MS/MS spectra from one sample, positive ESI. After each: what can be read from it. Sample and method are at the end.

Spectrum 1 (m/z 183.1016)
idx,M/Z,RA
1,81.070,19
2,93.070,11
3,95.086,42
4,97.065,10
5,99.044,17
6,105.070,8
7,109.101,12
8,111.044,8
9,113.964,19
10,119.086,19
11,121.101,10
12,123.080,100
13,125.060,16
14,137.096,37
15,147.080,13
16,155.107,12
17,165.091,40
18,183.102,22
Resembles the [M+H]+ spectrum of a known compound (COc1ccc(OC)c(CCN)c1, m/z 182.1176); the precursor differs by +O -HN. Formula C10H14O3, [M+H]+. Treat the relationship as a lead only. RT = 4.9 min.
Peaks: 81.070 C6H9+ | 93.070 C7H9+ loss of C3H6O3 | 95.086 C7H11+ loss of C3H4O3 | 97.065 C6H9O+ loss of C4H6O2 | 105.070 C8H9+ loss of C2H6O3 | 109.101 C8H13+ loss of C2H2O3 | 111.044 C6H7O2+ loss of C4H8O | 119.086 C9H11+ loss of CH2O2 + H2O | 123.080 C8H11O+ loss of C2H4O2 | 125.060 C7H9O2+ loss of C3H6O | 137.096 C9H13O+ loss of CH2O2 | 147.080 C10H11O+ loss of 2 H2O | 165.091 C10H13O2+ loss of H2O | 183.102 C10H15O3+ (precursor)

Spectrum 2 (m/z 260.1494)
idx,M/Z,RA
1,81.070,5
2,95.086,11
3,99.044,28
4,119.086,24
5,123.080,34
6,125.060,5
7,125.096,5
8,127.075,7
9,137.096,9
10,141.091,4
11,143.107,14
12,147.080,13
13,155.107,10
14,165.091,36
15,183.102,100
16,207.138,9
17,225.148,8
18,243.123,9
Ion formula C12H22NO5+; adduct and structure open. (p = 1.00). RT = 4.9 min.
Peaks: 81.070 C6H9+ | 95.086 C7H11+ | 99.044 C5H7O2+ | 119.086 C9H11+ | 123.080 C8H11O+ | 125.060 C7H9O2+ | 125.096 C8H13O+ | 127.075 C7H11O2+ | 137.096 C9H13O+ | 141.091 C8H13O2+ | 143.107 C8H15O2+ | 147.080 C10H11O+ | 155.107 C9H15O2+ | 165.091 C10H13O2+ loss of C2H9NO3 | 183.102 C10H15O3+ loss of C2H7NO2 | 243.123 C12H19O5+ loss of NH3

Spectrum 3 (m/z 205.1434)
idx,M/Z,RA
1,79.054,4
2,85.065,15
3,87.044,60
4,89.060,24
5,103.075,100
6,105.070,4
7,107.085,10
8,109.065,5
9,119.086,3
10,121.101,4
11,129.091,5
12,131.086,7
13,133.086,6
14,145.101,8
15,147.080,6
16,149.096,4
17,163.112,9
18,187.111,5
Ion formula C10H21O4+; adduct and structure open. (p = 1.00). RT = 5.0 min.
Peaks: 79.054 C6H7+ | 85.065 C5H9O+ | 87.044 C4H7O2+ | 89.060 C4H9O2+ | 103.075 C5H11O2+ | 105.070 C8H9+ | 107.085 C8H11+ loss of C2H10O4 | 109.065 C7H9O+ loss of C3H12O3 | 129.091 C7H13O2+ loss of C3H8O2 | 133.086 C6H13O3+ loss of C4H8O

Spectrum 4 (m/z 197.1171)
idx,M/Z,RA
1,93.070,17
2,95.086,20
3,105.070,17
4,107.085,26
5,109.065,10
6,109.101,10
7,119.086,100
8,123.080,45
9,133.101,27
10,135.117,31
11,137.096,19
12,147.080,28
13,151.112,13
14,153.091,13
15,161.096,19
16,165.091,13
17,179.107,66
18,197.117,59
Ion formula C11H17O3+; adduct and structure open. (p = 1.00). RT = 5.0 min.
Peaks: 93.070 C7H9+ | 95.086 C7H11+ | 105.070 C8H9+ loss of C3H8O3 | 107.085 C8H11+ loss of C3H6O3 | 109.065 C7H9O+ loss of C4H8O2 | 109.101 C8H13+ loss of C3H4O3 | 119.086 C9H11+ loss of C2H6O3 | 123.080 C8H11O+ loss of C3H6O2 | 133.101 C10H13+ loss of CH2O2 + H2O | 135.117 C10H15+ loss of CH2O3 | 137.096 C9H13O+ loss of C2H4O2 | 147.080 C10H11O+ loss of CH6O2 | 151.112 C10H15O+ loss of CH2O2 | 153.091 C9H13O2+ loss of C2H4O | 161.096 C11H13O+ loss of 2 H2O | 165.091 C10H13O2+ loss of CH4O | 179.107 C11H15O2+ loss of H2O | 197.117 C11H17O3+ (precursor)

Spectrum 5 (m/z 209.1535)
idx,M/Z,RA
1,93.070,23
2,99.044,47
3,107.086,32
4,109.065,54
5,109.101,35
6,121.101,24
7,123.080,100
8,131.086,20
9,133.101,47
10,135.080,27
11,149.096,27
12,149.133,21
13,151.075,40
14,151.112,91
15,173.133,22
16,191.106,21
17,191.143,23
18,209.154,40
Ion formula C13H21O2+; adduct and structure open. (p = 1.00). RT = 5.0 min.
Peaks: 93.070 C7H9+ | 99.044 C5H7O2+ | 107.086 C8H11+ | 109.065 C7H9O+ | 109.101 C8H13+ | 123.080 C8H11O+ loss of C5H10O | 131.086 C10H11+ loss of C3H10O2 | 133.101 C10H13+ loss of C3H8O2 | 135.080 C9H11O+ loss of C4H10O | 149.096 C10H13O+ loss of C3H8O | 149.133 C11H17+ loss of C2H4O2 | 151.075 C9H11O2+ loss of C4H10 | 151.112 C10H15O+ loss of C3H6O | 173.133 C13H17+ loss of 2 H2O | 191.143 C13H19O+ loss of H2O | 209.154 C13H21O2+ (precursor)

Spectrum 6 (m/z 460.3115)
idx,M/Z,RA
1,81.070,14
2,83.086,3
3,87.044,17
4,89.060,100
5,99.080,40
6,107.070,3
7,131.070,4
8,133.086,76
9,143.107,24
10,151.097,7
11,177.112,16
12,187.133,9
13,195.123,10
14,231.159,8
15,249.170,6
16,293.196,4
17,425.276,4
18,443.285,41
Ion C20H46NO10+, likely [M+NH4]+ of C20H42O10; structure open. Likely class: Organooxygen compounds. (p = 1.00). RT = 5.0 min.
Peaks: 81.070 C6H9+ | 87.044 C4H7O2+ | 89.060 C4H9O2+ | 99.080 C6H11O+ | 133.086 C6H13O3+ | 143.107 C8H15O2+ | 151.097 C6H15O4+ | 177.112 C8H17O4+ | 187.133 C10H19O3+ | 195.123 C8H19O5+ | 231.159 C12H23O4+ | 249.170 C12H25O5+ | 443.285 C20H43O10+ loss of NH3

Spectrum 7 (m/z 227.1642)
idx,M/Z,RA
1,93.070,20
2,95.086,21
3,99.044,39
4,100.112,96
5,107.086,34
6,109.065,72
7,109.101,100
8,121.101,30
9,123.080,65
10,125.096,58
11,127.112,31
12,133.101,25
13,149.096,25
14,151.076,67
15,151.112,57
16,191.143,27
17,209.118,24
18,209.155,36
Ion C13H23O3+, likely [M+H]+ of C13H22O3; structure open. (p = 0.95). RT = 5.0 min.
Peaks: 93.070 C7H9+ | 95.086 C7H11+ | 99.044 C5H7O2+ | 107.086 C8H11+ | 109.065 C7H9O+ | 109.101 C8H13+ | 123.080 C8H11O+ | 125.096 C8H13O+ | 127.112 C8H15O+ | 133.101 C10H13+ loss of C3H10O3 | 149.096 C10H13O+ loss of C3H10O2 | 151.112 C10H15O+ loss of C3H8O2 | 191.143 C13H19O+ loss of 2 H2O | 209.155 C13H21O2+ loss of H2O

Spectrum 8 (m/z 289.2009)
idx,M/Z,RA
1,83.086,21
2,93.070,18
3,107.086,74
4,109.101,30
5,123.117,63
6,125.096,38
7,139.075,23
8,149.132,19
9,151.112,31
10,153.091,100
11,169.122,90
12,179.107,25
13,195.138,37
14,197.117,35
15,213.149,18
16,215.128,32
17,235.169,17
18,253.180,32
Ion C15H29O5+, likely [M+H]+ of C15H28O5; structure open. (p = 0.92). RT = 5.0 min.
Peaks: 83.086 C6H11+ | 93.070 C7H9+ | 107.086 C8H11+ | 109.101 C8H13+ | 123.117 C9H15+ | 125.096 C8H13O+ | 139.075 C8H11O2+ | 149.132 C11H17+ | 151.112 C10H15O+ | 153.091 C9H13O2+ | 169.122 C10H17O2+ | 195.138 C12H19O2+ loss of C3H10O3 | 213.149 C12H21O3+ loss of C3H8O2 | 215.128 C11H19O4+ loss of C4H10O | 235.169 C15H23O2+ loss of 3 H2O | 253.180 C15H25O3+ loss of 2 H2O

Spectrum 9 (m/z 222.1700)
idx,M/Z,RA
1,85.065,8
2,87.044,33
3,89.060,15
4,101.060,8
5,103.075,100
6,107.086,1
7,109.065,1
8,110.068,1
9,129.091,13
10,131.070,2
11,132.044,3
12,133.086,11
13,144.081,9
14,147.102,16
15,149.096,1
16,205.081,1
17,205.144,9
Ion formula C10H24NO4+; adduct and structure open. (p = 0.99). RT = 5.0 min.
Peaks: 85.065 C5H9O+ | 87.044 C4H7O2+ | 89.060 C4H9O2+ | 101.060 C5H9O2+ | 103.075 C5H11O2+ | 129.091 C7H13O2+ loss of C3H11NO2 | 133.086 C6H13O3+ loss of C4H11NO | 147.102 C7H15O3+ loss of C3H9NO | 205.144 C10H21O4+ loss of NH3

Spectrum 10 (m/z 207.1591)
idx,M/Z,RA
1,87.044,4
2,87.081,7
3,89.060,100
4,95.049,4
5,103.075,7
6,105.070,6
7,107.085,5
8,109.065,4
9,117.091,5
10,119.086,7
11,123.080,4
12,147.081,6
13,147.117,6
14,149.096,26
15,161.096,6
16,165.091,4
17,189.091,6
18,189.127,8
Ion C10H23O4+, likely [M+H]+ of C10H22O4; structure open. Likely class: Organooxygen compounds. (p = 0.97). RT = 5.1 min.
Peaks: 87.044 C4H7O2+ | 87.081 C5H11O+ | 89.060 C4H9O2+ | 95.049 C6H7O+ | 103.075 C5H11O2+ | 105.070 C8H9+ | 107.085 C8H11+ | 109.065 C7H9O+ loss of C3H14O3 | 117.091 C6H13O2+ loss of C4H10O2 | 119.086 C9H11+ loss of CH12O4 | 123.080 C8H11O+ loss of C2H12O3

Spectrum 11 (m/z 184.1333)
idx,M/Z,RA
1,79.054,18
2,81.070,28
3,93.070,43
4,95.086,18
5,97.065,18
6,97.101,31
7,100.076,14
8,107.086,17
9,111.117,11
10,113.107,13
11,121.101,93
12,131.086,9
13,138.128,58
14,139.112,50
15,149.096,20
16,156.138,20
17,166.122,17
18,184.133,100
Ion formula C10H18NO2+; adduct and structure open. (p = 1.00). RT = 5.1 min.
Peaks: 79.054 C6H7+ | 81.070 C6H9+ | 93.070 C7H9+ loss of C3H9NO2 | 95.086 C7H11+ loss of C3H7NO2 | 97.065 C6H9O+ loss of C4H9NO | 97.101 C7H13+ loss of C3H5NO2 | 100.076 C5H10NO+ loss of C5H8O | 107.086 C8H11+ loss of C2H7NO2 | 111.117 C8H15+ loss of C2H3NO2 | 131.086 C10H11+ loss of 2 H2O + NH3 | 138.128 C9H16N+ loss of CH2O2 | 139.112 C9H15O+ loss of CH3NO | 149.096 C10H13O+ loss of H2O + NH3 | 156.138 C9H18NO+ loss of CO | 166.122 C10H16NO+ loss of H2O | 184.133 C10H18NO2+ (precursor)

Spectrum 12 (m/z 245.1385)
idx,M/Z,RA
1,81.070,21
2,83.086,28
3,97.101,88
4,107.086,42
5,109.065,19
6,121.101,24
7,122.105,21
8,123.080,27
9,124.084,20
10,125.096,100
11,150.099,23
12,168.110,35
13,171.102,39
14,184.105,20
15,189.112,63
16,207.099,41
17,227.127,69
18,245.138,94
Ion formula C12H21O5+; adduct and structure open. (p = 0.97). RT = 5.1 min.
Peaks: 81.070 C6H9+ | 83.086 C6H11+ | 97.101 C7H13+ | 107.086 C8H11+ | 109.065 C7H9O+ | 123.080 C8H11O+ | 125.096 C8H13O+ | 171.102 C9H15O3+ loss of C3H6O2 | 189.112 C9H17O4+ loss of C3H4O | 227.127 C12H19O4+ loss of H2O | 245.138 C12H21O5+ (precursor)

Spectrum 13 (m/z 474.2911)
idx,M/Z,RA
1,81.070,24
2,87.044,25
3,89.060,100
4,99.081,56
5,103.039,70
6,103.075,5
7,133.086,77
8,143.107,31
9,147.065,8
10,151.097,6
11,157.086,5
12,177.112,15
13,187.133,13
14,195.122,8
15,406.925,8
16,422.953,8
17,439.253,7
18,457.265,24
Ion C20H44NO11+, likely [M+NH4]+ of C20H40O11; structure open. (p = 0.98). RT = 5.1 min.
Peaks: 81.070 C6H9+ | 87.044 C4H7O2+ | 89.060 C4H9O2+ | 99.081 C6H11O+ | 103.039 C4H7O3+ | 103.075 C5H11O2+ | 133.086 C6H13O3+ | 143.107 C8H15O2+ | 147.065 C6H11O4+ | 151.097 C6H15O4+ | 157.086 C8H13O3+ | 177.112 C8H17O4+ | 187.133 C10H19O3+ | 195.122 C8H19O5+ | 457.265 C20H41O11+ loss of NH3

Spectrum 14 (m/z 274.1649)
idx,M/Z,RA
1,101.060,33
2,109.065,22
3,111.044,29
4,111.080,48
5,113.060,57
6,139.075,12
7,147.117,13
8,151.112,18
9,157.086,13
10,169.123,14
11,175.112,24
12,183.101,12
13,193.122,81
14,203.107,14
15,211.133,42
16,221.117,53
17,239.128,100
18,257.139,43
Ion formula C13H24NO5+; adduct and structure open. (p = 1.00). RT = 5.2 min.
Peaks: 101.060 C5H9O2+ | 109.065 C7H9O+ | 111.044 C6H7O2+ | 111.080 C7H11O+ | 113.060 C6H9O2+ | 139.075 C8H11O2+ | 147.117 C11H15+ | 151.112 C10H15O+ | 157.086 C8H13O3+ | 169.123 C10H17O2+ | 175.112 C12H15O+ loss of CH9NO4 | 183.101 C10H15O3+ loss of C3H9NO2 | 193.122 C12H17O2+ loss of CH7NO3 | 203.107 C13H15O2+ loss of H9NO3 | 211.133 C12H19O3+ loss of CH5NO2 | 221.117 C13H17O3+ loss of 2 H2O + NH3 | 239.128 C13H19O4+ loss of H2O + NH3 | 257.139 C13H21O5+ loss of NH3

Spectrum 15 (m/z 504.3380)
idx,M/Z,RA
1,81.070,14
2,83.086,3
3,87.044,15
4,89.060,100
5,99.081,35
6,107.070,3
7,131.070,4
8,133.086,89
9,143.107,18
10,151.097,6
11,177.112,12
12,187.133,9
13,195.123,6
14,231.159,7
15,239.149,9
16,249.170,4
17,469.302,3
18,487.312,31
Ion C22H50NO11+, likely [M+NH4]+ of C22H46O11; structure open. Likely class: Organooxygen compounds. (p = 1.00). RT = 5.2 min.
Peaks: 81.070 C6H9+ | 87.044 C4H7O2+ | 89.060 C4H9O2+ | 99.081 C6H11O+ | 131.070 C6H11O3+ | 133.086 C6H13O3+ | 143.107 C8H15O2+ | 151.097 C6H15O4+ | 177.112 C8H17O4+ | 187.133 C10H19O3+ | 195.123 C8H19O5+ | 231.159 C12H23O4+ | 239.149 C10H23O6+ | 249.170 C12H25O5+ | 487.312 C22H47O11+ loss of NH3

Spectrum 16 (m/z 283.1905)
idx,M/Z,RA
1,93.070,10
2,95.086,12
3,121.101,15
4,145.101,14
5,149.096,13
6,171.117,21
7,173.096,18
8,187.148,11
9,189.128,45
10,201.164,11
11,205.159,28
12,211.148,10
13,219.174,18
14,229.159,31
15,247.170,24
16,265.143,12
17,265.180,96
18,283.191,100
Ion C16H27O4+, likely [M+H]+ of C16H26O4; structure open. (p = 0.98). RT = 5.2 min.
Peaks: 93.070 C7H9+ | 95.086 C7H11+ | 145.101 C11H13+ | 149.096 C10H13O+ | 171.117 C13H15+ | 187.148 C14H19+ loss of C2H8O4 | 189.128 C13H17O+ loss of C3H10O3 | 201.164 C15H21+ loss of CH6O4 | 205.159 C14H21O+ loss of C2H6O3 | 211.148 C16H19+ loss of H8O4 | 219.174 C15H23O+ loss of CH2O2 + H2O | 229.159 C16H21O+ loss of 3 H2O | 247.170 C16H23O2+ loss of 2 H2O | 265.180 C16H25O3+ loss of H2O | 283.191 C16H27O4+ (precursor)

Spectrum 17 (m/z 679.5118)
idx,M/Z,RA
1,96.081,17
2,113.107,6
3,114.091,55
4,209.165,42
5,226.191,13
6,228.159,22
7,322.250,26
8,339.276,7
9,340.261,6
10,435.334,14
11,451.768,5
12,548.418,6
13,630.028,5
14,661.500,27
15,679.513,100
Ion formula C36H67N6O6+; adduct and structure open. Likely class: Lactams. (p = 0.90). RT = 5.2 min.
Peaks: 96.081 C6H10N+ | 113.107 C6H13N2+ | 114.091 C6H12NO+ | 209.165 C12H21N2O+ | 226.191 C12H24N3O+ | 228.159 C12H22NO3+ | 322.250 C20H34O3+• | 339.276 C18H35N4O2+ | 548.418 C30H54N5O4+ | 661.500 C36H65N6O5+ loss of H2O | 679.513 C36H67N6O6+ (precursor)

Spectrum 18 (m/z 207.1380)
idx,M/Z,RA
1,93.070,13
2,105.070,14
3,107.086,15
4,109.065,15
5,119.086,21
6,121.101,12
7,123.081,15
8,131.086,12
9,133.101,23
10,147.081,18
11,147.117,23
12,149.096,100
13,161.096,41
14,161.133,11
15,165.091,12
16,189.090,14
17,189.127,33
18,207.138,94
Ion formula C13H19O2+; adduct and structure open. (p = 1.00). RT = 5.2 min.
Peaks: 93.070 C7H9+ | 105.070 C8H9+ | 107.086 C8H11+ | 109.065 C7H9O+ loss of C6H10O | 119.086 C9H11+ loss of C4H8O2 | 123.081 C8H11O+ loss of C5H8O | 131.086 C10H11+ loss of C3H8O2 | 133.101 C10H13+ loss of C3H6O2 | 147.081 C10H11O+ loss of C3H8O | 147.117 C11H15+ loss of C2H4O2 | 149.096 C10H13O+ loss of C3H6O | 161.096 C11H13O+ loss of C2H6O | 161.133 C12H17+ loss of CH2O2 | 165.091 C10H13O2+ loss of C3H6 | 189.127 C13H17O+ loss of H2O | 207.138 C13H19O2+ (precursor)

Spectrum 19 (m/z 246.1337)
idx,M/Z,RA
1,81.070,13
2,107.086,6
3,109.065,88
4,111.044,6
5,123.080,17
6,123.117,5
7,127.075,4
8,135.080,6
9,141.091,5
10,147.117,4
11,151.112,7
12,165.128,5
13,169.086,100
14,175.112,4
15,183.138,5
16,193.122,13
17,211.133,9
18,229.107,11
Ion C11H20NO5+, likely [M+NH4]+ of C11H16O5; structure open. (p = 0.99). RT = 5.3 min.
Peaks: 81.070 C6H9+ | 107.086 C8H11+ | 109.065 C7H9O+ | 111.044 C6H7O2+ | 123.080 C8H11O+ | 123.117 C9H15+ | 127.075 C7H11O2+ | 135.080 C9H11O+ | 141.091 C8H13O2+ | 151.112 C10H15O+ loss of CH5NO4 | 169.086 C9H13O3+ loss of C2H7NO2 | 229.107 C11H17O5+ loss of NH3

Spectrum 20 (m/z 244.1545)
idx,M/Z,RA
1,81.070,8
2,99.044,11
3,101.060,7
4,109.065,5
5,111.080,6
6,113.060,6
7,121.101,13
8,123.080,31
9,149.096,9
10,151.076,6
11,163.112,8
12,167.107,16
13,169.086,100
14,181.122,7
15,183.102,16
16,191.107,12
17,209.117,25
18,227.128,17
Ion formula C12H22NO4+; adduct and structure open. (p = 1.00). RT = 5.3 min.
Peaks: 81.070 C6H9+ | 99.044 C5H7O2+ | 101.060 C5H9O2+ | 109.065 C7H9O+ | 111.080 C7H11O+ | 113.060 C6H9O2+ | 123.080 C8H11O+ | 149.096 C10H13O+ loss of C2H9NO3 | 151.076 C9H11O2+ loss of C3H11NO2 | 163.112 C11H15O+ loss of CH7NO3 | 167.107 C10H15O2+ loss of C2H7NO2 | 169.086 C9H13O3+ loss of C3H9NO | 181.122 C11H17O2+ loss of CH5NO2 | 183.102 C10H15O3+ loss of C2H7NO | 191.107 C12H15O2+ loss of 2 H2O + NH3 | 209.117 C12H17O3+ loss of H2O + NH3 | 227.128 C12H19O4+ loss of NH3

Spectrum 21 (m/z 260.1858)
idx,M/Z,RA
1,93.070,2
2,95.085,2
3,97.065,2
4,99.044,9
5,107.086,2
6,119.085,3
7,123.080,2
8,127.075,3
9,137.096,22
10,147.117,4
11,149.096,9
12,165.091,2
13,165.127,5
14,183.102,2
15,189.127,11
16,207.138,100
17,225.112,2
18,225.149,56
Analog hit: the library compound | CC(C)(O)C1CC=C(CCO)C(O)C1 | [M+NH4]+ | delta +42.0106 | +C2H2O. So [M+NH4]+ of C13H22O4. Treat the relationship as a lead only. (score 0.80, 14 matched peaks). RT = 5.3 min.
Peaks: 93.070 C7H9+ | 95.085 C7H11+ | 97.065 C6H9O+ | 107.086 C8H11+ | 119.085 C9H11+ | 123.080 C8H11O+ | 137.096 C9H13O+ | 147.117 C11H15+ | 149.096 C10H13O+ | 165.091 C10H13O2+ loss of C3H13NO2 | 165.127 C11H17O+ loss of C2H9NO3 | 189.127 C13H17O+ loss of H9NO3 | 207.138 C13H19O2+ loss of 2 H2O + NH3 | 225.149 C13H21O3+ loss of H2O + NH3

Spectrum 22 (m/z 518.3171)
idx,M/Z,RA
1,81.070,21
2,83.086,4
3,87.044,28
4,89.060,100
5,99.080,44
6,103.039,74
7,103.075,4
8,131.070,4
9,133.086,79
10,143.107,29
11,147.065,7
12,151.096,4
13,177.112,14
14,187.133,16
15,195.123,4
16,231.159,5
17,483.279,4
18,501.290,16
Ion C22H48NO12+, likely [M+NH4]+ of C22H44O12; structure open. (p = 1.00). RT = 5.3 min.
Peaks: 81.070 C6H9+ | 83.086 C6H11+ | 87.044 C4H7O2+ | 89.060 C4H9O2+ | 99.080 C6H11O+ | 103.039 C4H7O3+ | 103.075 C5H11O2+ | 131.070 C6H11O3+ | 133.086 C6H13O3+ | 143.107 C8H15O2+ | 147.065 C6H11O4+ | 151.096 C6H15O4+ | 177.112 C8H17O4+ | 187.133 C10H19O3+ | 195.123 C8H19O5+ | 231.159 C12H23O4+ | 483.279 C22H43O11+ loss of H2O + NH3 | 501.290 C22H45O12+ loss of NH3

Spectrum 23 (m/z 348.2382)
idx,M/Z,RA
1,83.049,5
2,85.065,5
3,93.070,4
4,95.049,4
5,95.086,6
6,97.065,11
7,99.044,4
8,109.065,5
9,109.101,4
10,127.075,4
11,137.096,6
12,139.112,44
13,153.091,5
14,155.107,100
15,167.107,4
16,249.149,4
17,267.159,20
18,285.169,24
Ion formula C17H34NO6+; adduct and structure open. (p = 0.99). RT = 5.3 min.
Peaks: 83.049 C5H7O+ | 85.065 C5H9O+ | 95.049 C6H7O+ | 95.086 C7H11+ | 97.065 C6H9O+ | 99.044 C5H7O2+ | 109.065 C7H9O+ | 127.075 C7H11O2+ | 137.096 C9H13O+ | 139.112 C9H15O+ | 153.091 C9H13O2+ | 155.107 C9H15O2+ | 267.159 C15H23O4+ loss of C2H11NO2 | 285.169 C15H25O5+ loss of C2H9NO

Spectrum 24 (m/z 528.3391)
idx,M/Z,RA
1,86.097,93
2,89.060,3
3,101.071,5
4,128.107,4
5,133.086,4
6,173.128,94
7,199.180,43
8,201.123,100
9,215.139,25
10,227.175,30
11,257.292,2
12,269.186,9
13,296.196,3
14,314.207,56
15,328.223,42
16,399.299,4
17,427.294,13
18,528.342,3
Ion C25H46N5O7+, likely [M+H]+ of C25H45N5O7; structure open. Likely class: Carboxylic acids and derivatives. (p = 0.97). RT = 5.3 min.
Peaks: 86.097 C5H12N+ | 101.071 C4H9N2O+ | 128.107 C7H14NO+ | 173.128 C8H17N2O2+ | 199.180 C11H23N2O+ | 201.123 C9H17N2O3+ | 215.139 C10H19N2O3+ | 227.175 C12H23N2O2+ | 269.186 C14H25N2O3+ | 314.207 C15H28N3O4+ | 328.223 C16H30N3O4+ | 528.342 C25H46N5O7+ (precursor)

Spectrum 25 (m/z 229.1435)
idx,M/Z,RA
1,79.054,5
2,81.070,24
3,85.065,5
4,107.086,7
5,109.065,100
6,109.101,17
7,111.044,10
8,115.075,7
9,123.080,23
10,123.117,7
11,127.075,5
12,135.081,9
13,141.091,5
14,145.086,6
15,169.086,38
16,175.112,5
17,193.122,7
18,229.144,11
Ion C12H21O4+, likely [M+H]+ of C12H20O4; structure open. (p = 0.95). RT = 5.3 min.
Peaks: 79.054 C6H7+ | 81.070 C6H9+ | 85.065 C5H9O+ | 107.086 C8H11+ | 109.065 C7H9O+ | 109.101 C8H13+ | 111.044 C6H7O2+ | 115.075 C6H11O2+ | 123.080 C8H11O+ | 123.117 C9H15+ | 127.075 C7H11O2+ | 135.081 C9H11O+ loss of C3H10O3 | 141.091 C8H13O2+ loss of C4H8O2 | 145.086 C7H13O3+ loss of C5H8O | 169.086 C9H13O3+ loss of C3H8O | 175.112 C12H15O+ loss of 3 H2O | 193.122 C12H17O2+ loss of 2 H2O | 229.144 C12H21O4+ (precursor)

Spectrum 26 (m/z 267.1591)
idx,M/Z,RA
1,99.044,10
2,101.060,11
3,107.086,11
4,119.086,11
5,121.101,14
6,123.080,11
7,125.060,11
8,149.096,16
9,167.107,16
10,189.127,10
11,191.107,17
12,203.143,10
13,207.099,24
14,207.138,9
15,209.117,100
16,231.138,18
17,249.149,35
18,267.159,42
Ion formula C15H23O4+; adduct and structure open. (p = 1.00). RT = 5.3 min.
Peaks: 99.044 C5H7O2+ | 101.060 C5H9O2+ | 107.086 C8H11+ | 119.086 C9H11+ | 123.080 C8H11O+ | 125.060 C7H9O2+ | 149.096 C10H13O+ | 167.107 C10H15O2+ | 189.127 C13H17O+ loss of C2H6O3 | 191.107 C12H15O2+ loss of C3H8O2 | 203.143 C14H19O+ loss of CH2O2 + H2O | 207.138 C13H19O2+ loss of C2H4O2 | 209.117 C12H17O3+ loss of C3H6O | 231.138 C15H19O2+ loss of 2 H2O | 249.149 C15H21O3+ loss of H2O | 267.159 C15H23O4+ (precursor)

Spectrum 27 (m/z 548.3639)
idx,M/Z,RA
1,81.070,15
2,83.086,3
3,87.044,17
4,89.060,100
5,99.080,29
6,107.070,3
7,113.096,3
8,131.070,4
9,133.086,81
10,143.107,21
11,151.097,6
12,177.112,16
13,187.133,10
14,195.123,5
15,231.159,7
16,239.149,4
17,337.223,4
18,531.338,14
Ion C24H54NO12+, likely [M+NH4]+ of C24H50O12; structure open. Likely class: Organooxygen compounds. (p = 0.99). RT = 5.3 min.
Peaks: 81.070 C6H9+ | 87.044 C4H7O2+ | 89.060 C4H9O2+ | 99.080 C6H11O+ | 131.070 C6H11O3+ | 133.086 C6H13O3+ | 143.107 C8H15O2+ | 151.097 C6H15O4+ | 177.112 C8H17O4+ | 187.133 C10H19O3+ | 195.123 C8H19O5+ | 231.159 C12H23O4+ | 531.338 C24H51O12+ loss of NH3

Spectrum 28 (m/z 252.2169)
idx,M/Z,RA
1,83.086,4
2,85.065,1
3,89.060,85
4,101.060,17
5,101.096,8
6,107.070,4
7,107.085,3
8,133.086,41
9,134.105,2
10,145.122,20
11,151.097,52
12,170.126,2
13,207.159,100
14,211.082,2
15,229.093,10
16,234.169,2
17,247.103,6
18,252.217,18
Ion C12H30NO4+, likely [M+NH4]+ of C12H26O4; structure open. Likely class: Organooxygen compounds. (p = 0.95). RT = 5.4 min.
Peaks: 89.060 C4H9O2+ | 101.060 C5H9O2+ | 101.096 C6H13O+ | 107.070 C4H11O3+ | 133.086 C6H13O3+ | 151.097 C6H15O4+ | 207.159 C10H23O4+ loss of C2H7N | 252.217 C12H30NO4+ (precursor)

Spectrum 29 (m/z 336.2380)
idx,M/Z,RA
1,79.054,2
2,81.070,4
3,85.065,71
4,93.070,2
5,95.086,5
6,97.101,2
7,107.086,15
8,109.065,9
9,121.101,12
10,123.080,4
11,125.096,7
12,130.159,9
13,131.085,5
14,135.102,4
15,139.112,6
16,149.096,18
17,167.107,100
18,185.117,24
Ion C16H34NO6+, likely [M+NH4]+ of C16H30O6; structure open. (p = 0.94). RT = 5.4 min.
Peaks: 85.065 C5H9O+ | 95.086 C7H11+ | 107.086 C8H11+ | 109.065 C7H9O+ | 125.096 C8H13O+ | 131.085 C10H11+ | 139.112 C9H15O+ | 149.096 C10H13O+ | 167.107 C10H15O2+

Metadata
Source given for the study: environmental samples
Instrument: Q Exactive
Study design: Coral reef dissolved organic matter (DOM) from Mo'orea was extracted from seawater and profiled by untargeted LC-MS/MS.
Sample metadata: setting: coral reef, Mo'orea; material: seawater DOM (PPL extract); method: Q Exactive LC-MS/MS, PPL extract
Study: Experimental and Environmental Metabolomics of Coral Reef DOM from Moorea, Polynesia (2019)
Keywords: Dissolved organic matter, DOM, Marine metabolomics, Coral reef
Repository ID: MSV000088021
